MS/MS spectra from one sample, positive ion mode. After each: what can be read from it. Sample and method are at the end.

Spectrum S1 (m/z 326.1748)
strong (>30%): 326.1748 [precursor]
medium (5-30%): 160.0757 [C10H10NO+] 241.0856 [C15H13O3+ loss of C5H11N] 277.1218 [C19H17O2+ loss of CH7NO] 295.1326 [C19H19O3+ loss of CH5N]
weak (<5%): 91.8672 98.0964 [C6H12N+] 161.0788 171.0806 [C12H11O+] 239.0699 [C15H11O3+ loss of C5H13N] 249.0905 [C17H13O2+ loss of C3H11NO] 249.1290 253.0861 [C16H13O3+ loss of C4H11N] 259.1116 [C19H15O+ loss of CH9NO2] 267.1046 267.1380 [C18H19O2+ loss of C2H5NO] 296.1378 308.1649 [C20H22NO2+ loss of H2O]
Result: Ion formula C20H24NO3+; adduct and structure open. (p = 0.99). RT = 3.2 min

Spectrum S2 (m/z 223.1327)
strong (>30%): 145.1011 [C11H13+ loss of C2H6O3] 163.1118 [C11H15O+ loss of C2H4O2] 205.1219 [C13H17O2+ loss of H2O] 223.1329 [precursor]
medium (5-30%): 81.0702 [C6H9+] 93.0700 [C7H9+] 101.0231 [C4H5O3+] 107.0857 [C8H11+] 119.0853 [C9H11+] 121.0651 [C8H9O+] 121.1009 [C9H13+] 123.1169 [C9H15+] 125.0596 [C7H9O2+ loss of C6H10O] 159.1168 [C12H15+ loss of CH2O2 + H2O] 171.0374 177.1273 [C12H17O+ loss of CH2O2] 180.0440 187.1113 [C13H15O+ loss of 2 H2O]
Result: Ion formula C13H19O3+; adduct and structure open. (p = 0.99). RT = 3.4 min

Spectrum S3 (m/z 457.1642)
strong (>30%): 107.0491 [C7H7O+] 229.0857 [C14H13O3+] 257.0810 [C15H13O4+]
medium (5-30%): 108.0523 119.0492 [C8H7O+] 135.0442 [C8H7O2+] 147.0436 [C9H7O2+] 211.0759 [C14H11O2+]
weak (<5%): 64.0102 229.0634 258.0826
Result: Ion formula C28H25O6+; adduct and structure open. (p = 0.98). RT = 3.6 min

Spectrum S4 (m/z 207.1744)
strong (>30%): 95.0856 [C7H11+] 133.1015 [C10H13+ loss of C4H10O] 189.1637 [C14H21+ loss of H2O] 207.1744 [precursor]
medium (5-30%): 67.0546 [C5H7+] 79.0546 [C6H7+] 81.0701 [C6H9+] 91.0543 [C7H7+] 93.0699 [C7H9+] 105.0699 [C8H9+] 107.0855 [C8H11+] 109.1013 [C8H13+ loss of C6H10O] 119.0855 [C9H11+ loss of C5H12O] 121.1009 [C9H13+ loss of C5H10O] 123.1168 [C9H15+ loss of C5H8O] 135.1166 [C10H15+ loss of C4H8O] 147.1166 [C11H15+ loss of C3H8O] 163.1487 [C12H19+ loss of C2H4O]
Result: Ion formula C14H23O+; adduct and structure open. (p = 1.00). RT = 3.9 min

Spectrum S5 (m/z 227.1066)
strong (>30%): 91.0544 [C7H7+] 105.0700 [C8H9+] 119.0491 [C8H7O+] 133.0647 [C9H9O+ loss of C6H6O] 227.1077 [precursor]
medium (5-30%): 90.9767 91.8662 107.0493 [C7H7O+] 109.0650 [C7H9O+] 167.9491 194.0718 [C14H10O+•] 199.1113 [C14H15O+ loss of CO] 212.0834
Result: Ion formula C15H15O2+; adduct and structure open. (p = 1.00). RT = 3.9 min

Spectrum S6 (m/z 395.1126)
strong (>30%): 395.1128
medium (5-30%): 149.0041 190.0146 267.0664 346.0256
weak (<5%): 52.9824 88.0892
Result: No confident match or formula. RT = 4.0 min

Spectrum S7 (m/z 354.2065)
strong (>30%): 354.2058 [precursor]
medium (5-30%): 98.0965 [C6H12N+] 291.1382 [C20H19O2+ loss of C2H9NO]
weak (<5%): 57.0076 70.0655 [C4H8N+] 74.0601 [C3H8NO+] 81.0699 [C6H9+] 84.0808 [C5H10N+] 85.9160 240.0540 254.0931 [C16H14O3+•] 263.1066 269.1169 [C17H17O3+ loss of C5H11N] 292.1406 300.2451 322.1795 [C21H24NO2+ loss of CH4O]
Result: Ion formula C22H28NO3+; adduct and structure open. (p = 0.96). RT = 4.0 min

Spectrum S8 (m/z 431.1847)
strong (>30%): 133.0648 [C9H9O+]
medium (5-30%): 105.0697 [C8H9+] 107.0490 [C7H7O+] 145.0648 [C10H9O+] 171.0803 [C12H11O+] 239.1070 [C16H15O2+] 275.1079 281.1159 301.1230 [C21H17O2+] 319.1334 [C21H19O3+] 337.1453 413.1751 [C27H25O4+ loss of H2O]
weak (<5%): 118.0858 121.0651 134.0683 135.0804 265.1216 431.1871 [precursor]
Result: Ion formula C27H27O5+; adduct and structure open. (p = 0.94). RT = 4.1 min

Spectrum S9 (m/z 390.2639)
strong (>30%): 390.2651 [precursor]
medium (5-30%): 91.8648 272.2017 [C18H26NO+] 290.2122 [C18H28NO2+] 340.0928
Result: Ion formula C23H36NO4+; adduct and structure open. (p = 0.95). RT = 4.2 min

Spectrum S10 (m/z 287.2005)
strong (>30%): 143.0857 [C11H11+] 227.1791 [C17H23+ loss of C2H4O2] 287.2003 [precursor]
medium (5-30%): 105.0700 [C8H9+] 107.0853 [C8H11+] 119.0854 [C9H11+] 131.0856 [C10H11+] 133.1011 [C10H13+] 145.1010 [C11H13+] 157.1010 [C12H13+] 159.1167 [C12H15+] 171.1168 [C13H15+] 185.1328 [C14H17+] 199.1481 [C15H19+ loss of C4H8O2] 203.1071 [C13H15O2+ loss of C6H12] 217.1217 [C14H17O2+ loss of C5H10] 245.1532 [C16H21O2+ loss of C3H6] 269.1895 [C19H25O+ loss of H2O]
Result: Ion formula C19H27O2+; adduct and structure open. (p = 1.00). RT = 4.3 min

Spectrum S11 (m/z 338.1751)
strong (>30%): 70.0654 [C4H8N+] 281.1174 [C18H17O3+ loss of C3H7N] 338.1740 [precursor]
medium (5-30%): 122.9362 225.0906 [C15H13O2+] 249.0905 [C17H13O2+ loss of C4H11NO] 266.0926 282.1214
weak (<5%): 68.9606 81.0702 [C6H9+] 91.8648 114.1553 173.0289 250.0968
Result: Tentative composition C21H24NO3+. (p = 0.78). RT = 4.3 min

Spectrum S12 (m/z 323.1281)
strong (>30%): 305.1172 [C20H17O3+ loss of H2O] 323.1270 [precursor]
medium (5-30%): 81.0700 [C6H9+] 105.0334 [C7H5O+] 251.0705 [C16H11O3+ loss of C4H8O] 279.1009 [C18H15O3+ loss of C2H4O] 306.1213
weak (<5%): 67.9390
Result: Tentative composition C20H19O4+. (p = 0.81). RT = 4.5 min

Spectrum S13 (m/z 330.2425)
strong (>30%): 178.1223 [C11H16NO+] 330.2423 [precursor]
medium (5-30%): 73.0368 147.1174 [C11H15+] 191.8244 220.8960 264.8990 312.2313 [C21H30NO+ loss of H2O]
Result: Ion formula C21H32NO2+; adduct and structure open. (p = 0.98). RT = 4.5 min

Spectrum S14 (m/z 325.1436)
strong (>30%): 251.0701 [C16H11O3+ loss of C4H10O] 307.1331 [C20H19O3+ loss of H2O] 325.1431 [precursor]
medium (5-30%): 252.0770 308.1356
weak (<5%): 81.0697 [C6H9+] 91.8642 91.8690 150.9605
Result: Likely formula C20H20O4 ([M+H]+, ion C20H21O4+). (p = 0.99). RT = 4.5 min

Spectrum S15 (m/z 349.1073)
strong (>30%): 331.0962 [C21H15O4+ loss of H2O] 349.1071 [precursor]
medium (5-30%): 91.8666 279.1021 [C18H15O3+ loss of C3H2O2] 303.1016 [C20H15O3+ loss of CH2O2]
weak (<5%): 60.9608 107.0852 133.9415
Result: Ion formula C21H17O5+; adduct and structure open. (p = 1.00). RT = 4.6 min

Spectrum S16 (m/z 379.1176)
strong (>30%): 379.1177 [precursor]
medium (5-30%): 265.0491 [C16H9O4+] 267.0650 [C16H11O4+] 283.0599 [C16H11O5+ loss of C6H8O]
weak (<5%): 66.0828 90.0403 91.8641 91.8691 268.0692 283.0323 311.0557 [C17H11O6+ loss of C5H8] 317.1169 [C21H17O3+ loss of CH2O3] 333.1123 [C21H17O4+ loss of CH2O2]
Result: Tentative composition C22H19O6+. (p = 0.73). RT = 4.7 min

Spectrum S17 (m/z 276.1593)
strong (>30%): 276.1595 [precursor]
medium (5-30%): 218.0810 [C12H12NO3+ loss of C4H10] 219.0885 [C12H13NO3+•] 232.0970 [C13H14NO3+ loss of C3H8]
weak (<5%): 81.0701 [C6H9+] 95.0855 [C7H11+] 105.0700 [C8H9+] 107.0858 [C8H11+] 119.0858 [C9H11+] 121.1007 [C9H13+] 131.0854 [C10H11+] 133.1010 [C10H13+] 145.1011 [C11H13+] 167.9934 204.0662 [C11H10NO3+ loss of C5H12] 244.1327 [C15H18NO2+ loss of CH4O] 246.1118 [C14H16NO3+ loss of C2H6] 261.1352 [C15H19NO3+•]
Result: Likely formula C16H21NO3 ([M+H]+, ion C16H22NO3+). Likely class: Quinolines and derivatives. (p = 0.97). RT = 4.7 min

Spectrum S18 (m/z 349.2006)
strong (>30%): 131.0854 [C10H11+] 201.1637 [C15H21+] 303.1958 [C19H27O3+ loss of CH2O2]
medium (5-30%): 105.0701 [C8H9+] 121.0646 [C8H9O+] 143.0849 [C11H11+] 145.1008 [C11H13+] 147.0806 [C10H11O+] 157.1011 [C12H13+] 187.1113 [C13H15O+] 201.1272 [C14H17O+] 202.1668 225.1643 [C17H21+] 243.1734 [C17H23O+] 285.1845 [C19H25O2+ loss of CH2O2 + H2O] 304.1989 331.1936 349.1995 [precursor]
Result: Likely formula C20H28O5 ([M+H]+, ion C20H29O5+). (p = 0.82). RT = 4.7 min

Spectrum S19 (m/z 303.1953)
strong (>30%): 131.0855 [C10H11+] 201.1634 [C15H21+] 303.1958 [precursor]
medium (5-30%): 81.0701 [C6H9+] 93.0698 [C7H9+] 95.0855 [C7H11+] 105.0700 [C8H9+] 109.1013 [C8H13+] 119.0856 [C9H11+] 121.1011 [C9H13+] 145.1009 [C11H13+] 157.1018 [C12H13+] 159.0807 [C11H11O+] 159.1170 [C12H15+] 173.0957 [C12H13O+] 219.1739 [C15H23O+ loss of C4H4O2] 243.1751 [C17H23O+ loss of C2H4O2] 285.1835
Result: Ion formula C19H27O3+; adduct and structure open. (p = 1.00) Possibly an in-source product of S18. RT = 4.8 min

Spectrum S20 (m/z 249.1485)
strong (>30%): 137.0596 [C8H9O2+]
medium (5-30%): 56.9654 79.0543 [C6H7+] 81.0702 [C6H9+] 93.0704 [C7H9+] 95.0852 [C7H11+] 107.0856 [C8H11+] 109.0649 [C7H9O+] 111.0442 [C6H7O2+] 123.0446 [C7H7O2+] 135.0805 [C9H11O+] 161.0967 [C11H13O+ loss of C4H8O2] 175.2134 185.1325 [C14H17+ loss of CH2O2 + H2O] 198.1050 230.9989 249.1483 [precursor]
Result: Ion formula C15H21O3+; adduct and structure open. (p = 1.00). RT = 5.1 min

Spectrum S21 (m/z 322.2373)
strong (>30%): 192.1019 [C11H14NO2+] 322.2378 [precursor]
medium (5-30%): 162.0916 [C10H12NO+] 304.2275 [C19H30NO2+ loss of H2O]
weak (<5%): 66.0906 68.0420 94.9575 144.9245 177.0782 274.2185 290.8503
Result: Likely formula C19H31NO3 ([M+H]+, ion C19H32NO3+). (p = 0.76). RT = 5.2 min

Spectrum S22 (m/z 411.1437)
strong (>30%): 411.1435 [precursor]
medium (5-30%): 87.0579 266.1603 267.0641 279.0655 [C17H11O4+] 297.0757 [C17H13O5+] 347.0908 [C21H15O5+ loss of C2H8O2] 351.1227 [C21H19O5+ loss of C2H4O2] 367.8685
Result: Likely formula C23H22O7 ([M+H]+, ion C23H23O7+). (p = 0.90). RT = 5.3 min.
Chance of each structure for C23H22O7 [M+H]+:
CC(=O)OC(C1COc2cc(O)c3c(=O)cc(-c4ccccc4)oc3c21)C(C)(C)O: 14%
other: 86%

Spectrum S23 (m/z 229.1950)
strong (>30%): 131.0856 [C10H11+ loss of C7H14] 145.1011 [C11H13+ loss of C6H12] 173.1326 [C13H17+ loss of C4H8] 229.1953 [precursor]
medium (5-30%): 86.0084 105.0701 [C8H9+] 107.0856 [C8H11+] 119.0850 [C9H11+] 121.0318 121.1014 [C9H13+] 132.0891 159.1171 [C12H15+ loss of C5H10] 173.8467 176.8091 187.1480 [C14H19+ loss of C3H6] 194.8945 201.1641 [C15H21+ loss of C2H4]
Result: Ion formula C17H25+; adduct and structure open. (p = 1.00). RT = 5.9 min

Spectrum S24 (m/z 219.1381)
strong (>30%): 131.0856 [C10H11+ loss of C4H8O2] 159.1171 [C12H15+ loss of C2H4O2] 219.1391 [precursor]
medium (5-30%): 81.0700 [C6H9+] 91.0549 [C7H7+] 93.0700 [C7H9+] 95.0858 [C7H11+] 105.0699 [C8H9+] 117.0697 [C9H9+] 125.8321 144.8735 145.1013 [C11H13+ loss of C3H6O2] 157.1013 [C12H13+ loss of C2H6O2] 171.9002 173.1321 [C13H17+ loss of CH2O2] 196.0929 201.1264 203.1434
Result: Ion formula C14H19O2+; adduct and structure open. (p = 1.00). RT = 5.9 min

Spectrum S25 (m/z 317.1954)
strong (>30%): 155.0702 [C8H11O3+]
medium (5-30%): 55.0548 [C4H7+] 83.0493 [C5H7O+] 89.0598 [C4H9O2+] 111.0441 [C6H7O2+] 127.0754 [C7H11O2+] 173.0809 [C8H13O4+] 261.1337 [C12H21O6+ loss of C4H8] 317.1976 [precursor]
weak (<5%): 57.0703 73.0286 83.0856 91.8675 101.0961 113.0600 129.0545 137.0597 156.0739
Result: Tentative composition C16H29O6+. (p = 0.81). RT = 6.3 min

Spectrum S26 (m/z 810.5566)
strong (>30%): 71.0859 [C5H11+] 89.0598 [C4H9O2+] 133.0858 [C6H13O3+]
medium (5-30%): 57.0704 [C4H9+] 85.1013 [C6H13+] 87.0441 [C4H7O2+] 91.8666 121.0652 [C8H9O+] 131.0707 [C6H11O3+] 147.0804 [C10H11O+] 177.1120 [C8H17O4+] 182.0472 247.2063 [C17H27O+] 268.1363 291.2323 [C19H31O2+] 353.2624 592.2393 719.2194
Result: Likely formula C41H76O14 ([M+NH4]+, ion C41H80NO14+). Likely class: Phenol ethers. (p = 0.93). RT = 6.7 min.
Chance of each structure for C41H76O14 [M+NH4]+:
CCCCCCCCCc1ccc(OCCOCCOCCOCCOCCOCCOCCOCCOCCOCCOCCOCCOCCO)cc1: 46%
CCCCCCC(C)(C)c1ccc(OCCOCCOCCOCCOCCOCCOCCOCCOCCOCCOCCOCCOCCO)cc1: 7%
CCC(C)CCC(CC)c1ccc(OCCOCCOCCOCCOCCOCCOCCOCCOCCOCCOCCOCCOCCO)cc1: 5%
CCCCCC(C)(CC)c1ccc(OCCOCCOCCOCCOCCOCCOCCOCCOCCOCCOCCOCCOCCO)cc1: 4%
other: 38%

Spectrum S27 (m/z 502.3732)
strong (>30%): 71.0858 [C5H11+] 89.0597 121.0647 [C8H9O+] 133.0858 165.0910 [C10H13O2+]
medium (5-30%): 57.0704 [C4H9+] 85.1013 [C6H13+] 87.0441 [C4H7O2+] 93.0700 [C7H9+] 147.0805 [C10H11O+] 177.1121 209.1171 [C12H17O3+] 247.2056 [C17H27O+] 291.2320 359.2065 [C18H31O7+] 485.3481 [C27H49O7+ loss of NH3]
weak (<5%): 135.0802 149.0957
Result: Ion formula C27H52NO7+; adduct and structure open. Likely class: Benzene and substituted derivatives. (p = 1.00). RT = 6.9 min

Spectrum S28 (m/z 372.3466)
strong (>30%): 283.2631 [C18H35O2+ loss of C4H11NO]
medium (5-30%): 60.9731 199.1806 284.2650 372.3481 [precursor]
Result: Ion formula C22H46NO3+; adduct and structure open. (p = 0.94). RT = 7.0 min

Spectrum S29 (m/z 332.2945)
strong (>30%): 105.0698 [C8H9+] 122.0963 [C8H12N+] 332.2950 [precursor]
medium (5-30%): 57.0703 [C4H9+] 59.0261 71.0858 [C5H11+] 84.9047 91.0541 [C7H7+] 91.8668 101.0691
Result: Likely formula C22H37NO ([M+H]+, ion C22H38NO+). Likely class: Fatty Acyls. (p = 0.97). RT = 8.0 min.
Chance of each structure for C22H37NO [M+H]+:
phenylethylamide 331, CCCCCCCCCCCCCC(=O)NCCc1ccccc1: 30%
other: 70%

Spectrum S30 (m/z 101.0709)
strong (>30%): 59.0609 [C2H7N2+ loss of C2H2O]
medium (5-30%): 60.0448 [C2H6NO+ loss of C2H3N] 84.0445 [C4H6NO+ loss of NH3] 101.0710 [precursor]
weak (<5%): 58.0656 60.0642 74.0967
Result: Likely formula C4H8N2O ([M+H]+, ion C4H9N2O+). Likely class: Carboxylic acids and derivatives. (p = 0.81). RT = 11.8 min.
Chance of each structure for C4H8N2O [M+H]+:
N-(1-aminoethylidene)acetamide, CC(=O)N=C(C)N: 20%
N-(methyliminomethyl)acetamide, CN=CNC(C)=O: 5%
other: 75%

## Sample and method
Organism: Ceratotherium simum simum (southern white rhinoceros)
Acquired on: Q Exactive
Preparation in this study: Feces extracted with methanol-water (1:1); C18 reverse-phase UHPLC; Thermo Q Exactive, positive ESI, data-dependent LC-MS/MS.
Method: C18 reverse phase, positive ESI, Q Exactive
Sex: male
Health: healthy
Extract: methanol-water (1:1)
Material: feces
Study: SD Zoo - Rhino fecal samples 2019
